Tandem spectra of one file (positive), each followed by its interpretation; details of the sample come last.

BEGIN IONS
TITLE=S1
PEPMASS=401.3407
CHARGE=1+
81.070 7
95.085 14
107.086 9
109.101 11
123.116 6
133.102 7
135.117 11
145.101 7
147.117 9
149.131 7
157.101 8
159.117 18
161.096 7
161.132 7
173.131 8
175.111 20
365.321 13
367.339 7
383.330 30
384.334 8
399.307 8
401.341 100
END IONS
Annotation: Neutral losses: H2O (water) to 383.330, H4O2 (two waters) to 365.321. [M+H]+ of C27H44O2. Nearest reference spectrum 7-Oxocholesterol, CC(C)CCCC(C)C1CCC2C3C(=O)C=C4CC(O)CCC4(C)C3CCC12C; the fit is partial, so an isomer is as likely. Could also be Calcidiol (C=C1CCC(O)CC1=CC=C1CCCC2(C)C1CCC2C(C)CCCC(C)(C)O). Compound class: Lipids and lipid-like molecules / Steroids and steroid derivatives. Elutes at 8.9 min.

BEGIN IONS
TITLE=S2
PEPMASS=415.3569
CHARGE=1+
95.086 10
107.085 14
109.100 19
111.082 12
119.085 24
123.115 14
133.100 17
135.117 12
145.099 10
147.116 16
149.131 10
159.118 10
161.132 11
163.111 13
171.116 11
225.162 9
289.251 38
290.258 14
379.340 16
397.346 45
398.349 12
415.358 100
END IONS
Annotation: Fragment formulas: 397.346 C28H45O+, 289.251 C20H33O+, 147.116 C11H15+, 133.100 C10H13+, 119.085 C9H11+, 109.100 C8H13+. Ion C28H47O2+, likely [M+H]+ of C28H46O2; structure open. Likely class: Steroids and steroid derivatives. Elutes at 9.0 min.
Ranked candidates for C28H46O2 [M+H]+: CC(C)CCCC(C)C1CC(=O)C2(C)C3=CCC4CC(O)CCC4(C)C3CCC12C 0.10 | CC(C)CCCC(C)C1CC(=O)C2=C3C(C)CC4CC(O)CCC4(C)C3CCC21C 0.07 | CC(C)C(C)CCC(C)C1CC(=O)C2=C3CCC4CC(O)CCC4(C)C3CCC21C (in silico) 0.03 | none of these 0.80

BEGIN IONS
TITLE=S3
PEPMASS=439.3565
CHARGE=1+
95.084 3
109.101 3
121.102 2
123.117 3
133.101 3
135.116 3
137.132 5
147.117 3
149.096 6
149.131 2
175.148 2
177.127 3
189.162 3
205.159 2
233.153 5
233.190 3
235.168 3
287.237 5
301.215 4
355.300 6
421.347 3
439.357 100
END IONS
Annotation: Fragments: 355.300 C25H39O+, 149.096 C10H13O+. Ion C30H47O2+, likely [M+H]+ of C30H46O2; structure open. Likely class: Prenol lipids. Elutes at 9.1 min.
Ranked candidates for C30H46O2 [M+H]+: Olean-12-ene-3,11-dione, CC1(C)CCC2(C)CCC3(C)C(=CC(=O)C4C5(C)CCC(=O)C(C)(C)C5CCC43C)C2C1 0.10 | CC1CCC2(C)CCC3(C)C(=CC(=O)C4C5(C)CCC(=O)C(C)(C)C5CCC43C)C2C1C 0.08 | none of these 0.82

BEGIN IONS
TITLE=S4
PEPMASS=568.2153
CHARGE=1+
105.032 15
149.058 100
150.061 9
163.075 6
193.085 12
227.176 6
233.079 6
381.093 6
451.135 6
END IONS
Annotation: Fragment formulas: 149.058 C9H9O2+, 105.032 C7H5O+. Ion C30H34NO10+, likely [M+NH4]+ of C30H30O10; structure open. Elutes at 6.7 min.
Ranked candidates for C30H30O10 [M+NH4]+: O=C(OCCOCCOC(=O)c1ccccc1C(=O)OCCOCCOC(=O)c1ccccc1)c1ccccc1 (in silico) 0.19 | none of these 0.81

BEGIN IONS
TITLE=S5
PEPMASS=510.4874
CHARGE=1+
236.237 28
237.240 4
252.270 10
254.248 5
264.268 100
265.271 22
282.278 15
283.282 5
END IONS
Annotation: Fragment formulas: 264.268 C18H34N+, 236.237 C16H30N+. ceramide; Cer 18:1;O2/14:0; C32H63NO3; [M+H]+. Elutes at 10.3 min.

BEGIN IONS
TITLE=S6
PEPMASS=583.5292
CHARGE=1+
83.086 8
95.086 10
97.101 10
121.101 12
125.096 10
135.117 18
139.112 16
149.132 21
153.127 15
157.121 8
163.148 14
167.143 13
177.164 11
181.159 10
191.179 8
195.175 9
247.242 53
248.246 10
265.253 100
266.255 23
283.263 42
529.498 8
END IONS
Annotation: Main product ions: 265.253 C18H33O+, 247.242 C18H31+. Ion C36H71O5+, likely [M+H]+ of C36H70O5; structure open. Likely class: Fatty Acyls. Elutes at 10.5 min.
Ranked candidates for C36H70O5 [M+H]+: 12-(12-hydroxyoctadecanoyloxy)octadecanoic acid, CCCCCCC(O)CCCCCCCCCCC(=O)OC(CCCCCC)CCCCCCCCCCC(=O)O 0.13 | 12-(7-hydroxyoctadecanoyloxy)octadecanoic acid, CCCCCCCCCCCC(O)CCCCCC(=O)OC(CCCCCC)CCCCCCCCCCC(=O)O 0.06 | none of these 0.81

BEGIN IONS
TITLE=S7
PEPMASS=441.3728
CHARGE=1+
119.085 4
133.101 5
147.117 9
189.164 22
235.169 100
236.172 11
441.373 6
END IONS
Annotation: Fragments: 235.169 C15H23O2+, 189.164 C14H21+, 147.117 C11H15+, 133.101 C10H13+. Ion C30H49O2+, likely [M+H]+ of C30H48O2; structure open. Elutes at 9.4 min.
Ranked candidates for C30H48O2 [M+H]+: Olean-12-en-28-oic acid, CC1(C)CCC2(C(=O)O)CCC3(C)C(=CCC4C5(C)CCCC(C)(C)C5CCC43C)C2C1 0.09 | 11-oxo-beta-amyrin, CC1(C)CCC2(C)CCC3(C)C(=CC(=O)C4C5(C)CCC(O)C(C)(C)C5CCC43C)C2C1 0.05 | none of these 0.86

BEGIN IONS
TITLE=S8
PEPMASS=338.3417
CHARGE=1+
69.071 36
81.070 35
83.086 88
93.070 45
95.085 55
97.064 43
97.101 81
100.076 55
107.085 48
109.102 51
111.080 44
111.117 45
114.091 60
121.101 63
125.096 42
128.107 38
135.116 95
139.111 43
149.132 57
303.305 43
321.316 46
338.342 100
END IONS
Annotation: Main product ions: 135.116 C10H15+, 121.101 C9H13+, 97.101 C7H13+, 83.086 C6H11+. Ion formula C22H44NO+; adduct and structure open. Likely class: Fatty Acyls. Elutes at 9.2 min.

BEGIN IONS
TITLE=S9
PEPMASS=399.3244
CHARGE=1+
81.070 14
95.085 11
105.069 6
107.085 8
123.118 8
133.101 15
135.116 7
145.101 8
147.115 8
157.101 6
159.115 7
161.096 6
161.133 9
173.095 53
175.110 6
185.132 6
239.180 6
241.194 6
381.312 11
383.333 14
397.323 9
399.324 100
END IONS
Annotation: Fragment formulas: 381.312 C27H41O+, 173.095 C12H13O+, 133.101 C10H13+, 81.070 C6H9+. Ion formula C27H43O2+; adduct and structure open. Likely class: Steroids and steroid derivatives. Elutes at 9.0 min.

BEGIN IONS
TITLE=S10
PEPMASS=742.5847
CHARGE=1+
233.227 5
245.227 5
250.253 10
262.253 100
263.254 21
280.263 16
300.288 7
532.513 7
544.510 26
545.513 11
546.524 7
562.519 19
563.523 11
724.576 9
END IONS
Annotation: Ion C42H80NO9+, likely [M+H]+ of C42H79NO9; structure open. Likely class: Sphingolipids. Elutes at 10.0 min.

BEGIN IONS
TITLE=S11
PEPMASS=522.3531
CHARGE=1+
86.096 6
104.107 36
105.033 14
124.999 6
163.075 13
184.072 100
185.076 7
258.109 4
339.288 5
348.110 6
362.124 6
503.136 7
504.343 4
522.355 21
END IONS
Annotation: Fragment formulas: 184.072 C5H15NO4P+, 163.075 C10H11O2+, 124.999 C2H6O4P+, 105.033 C7H5O+, 104.107 C5H14NO+, 86.096 C5H12N+. Fragments are those of a lysophosphatidylcholine. Mass fits LPC 18:1, C26H52NO7P, as [M+H]+. Elutes at 6.7 min.

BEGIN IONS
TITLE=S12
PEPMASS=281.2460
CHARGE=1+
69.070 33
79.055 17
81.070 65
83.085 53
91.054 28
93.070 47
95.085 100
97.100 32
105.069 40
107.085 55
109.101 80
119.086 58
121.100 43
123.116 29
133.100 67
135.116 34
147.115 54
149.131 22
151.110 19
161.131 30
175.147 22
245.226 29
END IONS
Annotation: Assigned ions: 133.100 C10H13+, 119.086 C9H11+, 109.101 C8H13+, 107.085 C8H11+, 95.085 C7H11+, 81.070 C6H9+. Ion formula C18H33O2+; adduct and structure open. Likely class: Fatty Acyls. Elutes at 6.8 min.

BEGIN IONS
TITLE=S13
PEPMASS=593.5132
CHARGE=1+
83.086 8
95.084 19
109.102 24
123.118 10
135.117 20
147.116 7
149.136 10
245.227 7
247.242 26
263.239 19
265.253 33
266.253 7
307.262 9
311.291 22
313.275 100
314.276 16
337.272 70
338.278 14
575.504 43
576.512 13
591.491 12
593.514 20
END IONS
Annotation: Assigned ions: 575.504 C37H67O4+, 337.272 C21H37O3+, 313.275 C19H37O3+, 265.253 C18H33O+. Ion C37H69O5+, likely [M+H]+ of C37H68O5; structure open. Likely class: Glycerolipids. Elutes at 10.5 min.

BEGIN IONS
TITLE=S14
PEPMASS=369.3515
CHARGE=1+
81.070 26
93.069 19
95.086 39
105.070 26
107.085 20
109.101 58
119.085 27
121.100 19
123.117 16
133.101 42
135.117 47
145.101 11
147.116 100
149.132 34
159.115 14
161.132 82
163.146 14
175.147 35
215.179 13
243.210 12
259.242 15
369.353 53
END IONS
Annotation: Peaks explained: 161.132 C12H17+, 147.116 C11H15+, 109.101 C8H13+. Ion formula C27H45+; adduct and structure open. Likely class: Steroids and steroid derivatives. Elutes at 10.5 min.

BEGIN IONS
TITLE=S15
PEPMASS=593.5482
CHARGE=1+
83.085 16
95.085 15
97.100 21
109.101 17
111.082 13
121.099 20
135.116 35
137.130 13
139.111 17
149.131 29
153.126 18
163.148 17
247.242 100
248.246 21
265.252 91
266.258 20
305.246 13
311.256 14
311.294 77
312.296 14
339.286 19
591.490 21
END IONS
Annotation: Assigned ions: 265.252 C18H33O+, 247.242 C18H31+. Ion formula C38H73O4+; adduct and structure open. Likely class: Fatty Acyls. Elutes at 10.4 min.

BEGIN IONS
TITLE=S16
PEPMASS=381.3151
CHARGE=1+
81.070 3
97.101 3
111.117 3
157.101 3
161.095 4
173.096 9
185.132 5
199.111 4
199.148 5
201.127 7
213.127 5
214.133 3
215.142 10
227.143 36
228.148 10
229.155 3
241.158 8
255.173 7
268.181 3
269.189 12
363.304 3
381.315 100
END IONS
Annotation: Peaks explained: 269.189 C19H25O+, 227.143 C16H19O+. Ion formula C27H41O+; adduct and structure open. Elutes at 10.0 min.
Ranked candidates: CC(C)CCCC(C)C1CCC2=C3C=CC4CC(=O)CCC4(C)C3=CCC21C as [M+H]+ 0.22 | CC(C)CCCC(C)C1CCC2C3=C(CCC21C)C1(C)CCC(O)CC1=CC3=O as [M+H-H2O]+ 0.04 | none of these 0.74

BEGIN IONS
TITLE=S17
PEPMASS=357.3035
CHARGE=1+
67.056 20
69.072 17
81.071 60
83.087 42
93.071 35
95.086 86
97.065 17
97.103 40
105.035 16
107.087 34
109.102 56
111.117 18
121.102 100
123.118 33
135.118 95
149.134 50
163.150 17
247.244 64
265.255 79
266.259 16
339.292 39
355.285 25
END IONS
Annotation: Fragments: 135.118 C10H15+, 121.102 C9H13+, 95.086 C7H11+, 81.071 C6H9+. Ion C21H41O4+, likely [M+H]+ of C21H40O4; structure open. Likely class: Glycerolipids. Elutes at 8.1 min.

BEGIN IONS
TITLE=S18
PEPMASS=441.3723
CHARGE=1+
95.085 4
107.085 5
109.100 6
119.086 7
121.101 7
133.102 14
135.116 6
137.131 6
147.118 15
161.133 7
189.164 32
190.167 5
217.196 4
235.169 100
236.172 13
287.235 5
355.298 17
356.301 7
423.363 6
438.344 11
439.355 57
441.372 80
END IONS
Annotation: Fragment formulas: 355.298 C25H39O+, 235.169 C15H23O2+, 189.164 C14H21+. Ion formula probably C30H49O2+. Elutes at 9.0 min.

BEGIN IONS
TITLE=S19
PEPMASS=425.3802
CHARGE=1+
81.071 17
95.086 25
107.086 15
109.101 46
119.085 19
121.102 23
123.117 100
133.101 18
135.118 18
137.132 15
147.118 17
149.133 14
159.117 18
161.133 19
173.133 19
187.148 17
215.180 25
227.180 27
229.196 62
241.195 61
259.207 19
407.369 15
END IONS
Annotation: Assigned ions: 241.195 C18H25+, 229.196 C17H25+, 123.117 C9H15+, 109.101 C8H13+. Formula only (level 4): ion C30H49O+; adduct uncertain. Elutes at 8.6 min.

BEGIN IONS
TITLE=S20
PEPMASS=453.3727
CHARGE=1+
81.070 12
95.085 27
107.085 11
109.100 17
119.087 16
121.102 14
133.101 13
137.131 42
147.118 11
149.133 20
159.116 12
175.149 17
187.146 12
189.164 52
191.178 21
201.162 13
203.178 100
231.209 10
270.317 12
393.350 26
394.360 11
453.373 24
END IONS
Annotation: Fragment formulas: 393.350 C29H45+, 203.178 C15H23+, 191.178 C14H23+, 189.164 C14H21+, 137.131 C10H17+, 95.085 C7H11+. Ion formula C31H49O2+; adduct and structure open. Likely class: Prenol lipids. Elutes at 9.9 min.

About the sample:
Source: Homo sapiens
Acquired on: maXis
Preparation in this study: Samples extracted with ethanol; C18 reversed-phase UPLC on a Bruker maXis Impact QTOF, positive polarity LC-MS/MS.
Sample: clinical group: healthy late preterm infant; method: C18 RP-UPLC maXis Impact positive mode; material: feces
